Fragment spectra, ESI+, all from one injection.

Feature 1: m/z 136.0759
m/z 91.0544 intensité 1.00 = C7H7+ / m/z 92.0570 intensité 0.15 / m/z 119.0700 intensité 0.13 / m/z 106.0681 intensité 0.12 /
m/z 95.0615 intensité 0.11 / m/z 117.0533 intensité 0.11 / m/z 95.0447 intensité 0.08 / m/z 78.9981 intensité 0.08 /
m/z 116.9300 intensité 0.08 / m/z 118.9644 intensité 0.07 / m/z 97.0073 intensité 0.06 / m/z 116.9807 intensité 0.05
Result: Ion formula C8H10NO+; adduct and structure open. Observed at 1.1 min.

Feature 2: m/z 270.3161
m/z 270.3167 intensité 1.00 = precursor / m/z 186.2225 intensité 0.71 = C12H28N+ / m/z 102.1270 intensité 0.09 = C6H16N+ / m/z 168.9208 intensité 0.07 /
m/z 186.9631 intensité 0.06 / m/z 152.9457 intensité 0.06 / m/z 141.9848 intensité 0.05 / m/z 135.0832 intensité 0.05 /
m/z 123.1169 intensité 0.05 / m/z 192.0287 intensité 0.04 / m/z 187.2266 intensité 0.04 / m/z 242.9505 intensité 0.04 /
m/z 85.0981 intensité 0.04 / m/z 139.0197 intensité 0.04 / m/z 186.9220 intensité 0.04 / m/z 143.0961 intensité 0.04 /
m/z 232.8522 intensité 0.04 / m/z 217.0077 intensité 0.04 / m/z 116.0037 intensité 0.04 / m/z 242.8982 intensité 0.03 /
m/z 129.0711 intensité 0.03 / m/z 153.0862 intensité 0.03 / m/z 163.1500 intensité 0.03 / m/z 250.8031 intensité 0.03 /
m/z 98.1077 intensité 0.03 / m/z 160.9927 intensité 0.03 / m/z 84.9607 intensité 0.03 / m/z 234.9648 intensité 0.03
Result: Ion formula C18H40N+; adduct and structure open. Likely class: Organonitrogen compounds. Observed at 5.2 min.

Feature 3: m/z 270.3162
m/z 270.3168 intensité 1.00 = precursor / m/z 186.2221 intensité 0.29 = C12H28N+ / m/z 187.2261 intensité 0.06 / m/z 102.1287 intensité 0.04 = C6H16N+ /
m/z 184.2077 intensité 0.02 / m/z 85.1022 intensité 0.01 / m/z 100.1152 intensité 0.01
Result: Ion formula C18H40N+; adduct and structure open. Likely class: Organonitrogen compounds. Observed at 5.4 min.

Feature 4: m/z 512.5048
m/z 283.2637 intensité 1.00 = C18H35O2+ / m/z 256.2644 intensité 0.80 = C16H34NO+ / m/z 512.5035 intensité 0.38 = precursor / m/z 257.2670 intensité 0.14 /
m/z 284.2677 intensité 0.12 / m/z 88.0766 intensité 0.07 = C4H10NO+ / m/z 274.2739 intensité 0.07 = C16H36NO2+ / m/z 228.2350 intensité 0.06 /
m/z 311.2955 intensité 0.05 = C20H39O2+ / m/z 102.0916 intensité 0.03 / m/z 255.2294 intensité 0.02 / m/z 285.2726 intensité 0.02 /
m/z 275.2805 intensité 0.02 / m/z 229.2347 intensité 0.02 / m/z 103.0941 intensité 0.02 / m/z 158.9611 intensité 0.02 /
m/z 312.3000 intensité 0.01 / m/z 198.9580 intensité 0.01 / m/z 85.1002 intensité 0.01 / m/z 406.1701 intensité 0.01
Result: Ion formula C32H66NO3+; adduct and structure open. Observed at 6.7 min.

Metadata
Acquired on: maXis
Study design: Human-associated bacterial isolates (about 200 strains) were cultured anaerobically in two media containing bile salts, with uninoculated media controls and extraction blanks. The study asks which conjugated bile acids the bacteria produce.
Run type: blank
Method: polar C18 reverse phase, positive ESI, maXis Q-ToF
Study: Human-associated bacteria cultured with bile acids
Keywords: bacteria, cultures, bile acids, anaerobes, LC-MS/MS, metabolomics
